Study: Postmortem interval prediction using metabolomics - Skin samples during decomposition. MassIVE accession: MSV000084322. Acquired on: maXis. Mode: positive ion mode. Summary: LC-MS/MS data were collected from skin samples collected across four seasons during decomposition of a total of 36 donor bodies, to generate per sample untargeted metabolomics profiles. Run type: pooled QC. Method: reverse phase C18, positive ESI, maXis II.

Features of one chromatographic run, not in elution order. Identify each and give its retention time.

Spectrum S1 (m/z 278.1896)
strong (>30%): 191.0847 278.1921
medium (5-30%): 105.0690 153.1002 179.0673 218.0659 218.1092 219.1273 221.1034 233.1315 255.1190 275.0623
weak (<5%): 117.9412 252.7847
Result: The ion is C20H24N+. Retention time: 279 s.
Fragment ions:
  m/z 105.0690 C8H9+
  m/z 191.0847 C15H11+
  m/z 233.1315 C18H17+
  m/z 278.1921 C20H24N+ precursor

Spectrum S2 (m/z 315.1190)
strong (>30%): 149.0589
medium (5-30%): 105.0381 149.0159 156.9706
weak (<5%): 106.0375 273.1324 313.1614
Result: Diethylene glycol dibenzoate, O=C(OCCOCCOC(=O)c1ccccc1)c1ccccc1 or a close isomer (C18H18O5, [M+H]+). Retention time: 489 s.
Possible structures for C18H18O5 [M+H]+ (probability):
  Diethylene glycol dibenzoate, O=C(OCCOCCOC(=O)c1ccccc1)c1ccccc1 40%
  not listed 60%
Fragment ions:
  m/z 149.0589 C9H9O2+

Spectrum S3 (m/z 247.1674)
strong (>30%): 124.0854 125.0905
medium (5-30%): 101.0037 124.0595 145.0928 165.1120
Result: The ion is C12H19N6+. Retention time: 439 s.
Fragment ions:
  m/z 124.0854 C6H10N3+
  m/z 165.1120 C8H13N4+

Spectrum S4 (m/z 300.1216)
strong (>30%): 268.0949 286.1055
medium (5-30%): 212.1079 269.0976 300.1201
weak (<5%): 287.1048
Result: Ion C17H18NO4+, likely [M+H]+ of C17H17NO4; structure open. Likely class: Coumarins and derivatives. Retention time: 277 s.
Possible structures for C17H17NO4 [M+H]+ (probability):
  COC(=O)c1cc2cc3c4c(c2oc1=O)CCCN4CCC3 (in silico) 20%
  not listed 80%
Fragment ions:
  m/z 212.1079 C14H14NO+
  m/z 268.0949 C16H14NO3+
  m/z 286.1055 C16H16NO4+
  m/z 300.1201 C17H18NO4+ precursor

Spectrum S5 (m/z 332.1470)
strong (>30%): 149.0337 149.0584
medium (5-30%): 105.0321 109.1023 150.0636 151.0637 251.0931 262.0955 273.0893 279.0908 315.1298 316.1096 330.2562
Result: The ion is C18H22NO5+. Retention time: 360 s.
Possible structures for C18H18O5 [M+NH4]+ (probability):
  Diethylene glycol dibenzoate, O=C(OCCOCCOC(=O)c1ccccc1)c1ccccc1 30%
  not listed 70%
Fragment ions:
  m/z 105.0321 C7H5O+
  m/z 109.1023 C8H13+
  m/z 149.0584 C9H9O2+
  m/z 251.0931 C13H15O5+

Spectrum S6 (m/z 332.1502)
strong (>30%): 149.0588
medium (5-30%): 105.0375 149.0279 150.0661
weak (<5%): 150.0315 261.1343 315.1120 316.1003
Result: C18H18O5, seen as [M+NH4]+; assigned to Diethylene glycol dibenzoate, O=C(OCCOCCOC(=O)c1ccccc1)c1ccccc1. Likely class: Benzene and substituted derivatives. Retention time: 155 s.
Possible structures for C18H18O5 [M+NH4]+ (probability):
  Diethylene glycol dibenzoate, O=C(OCCOCCOC(=O)c1ccccc1)c1ccccc1 95%
  not listed 5%
Fragment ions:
  m/z 149.0588 C9H9O2+
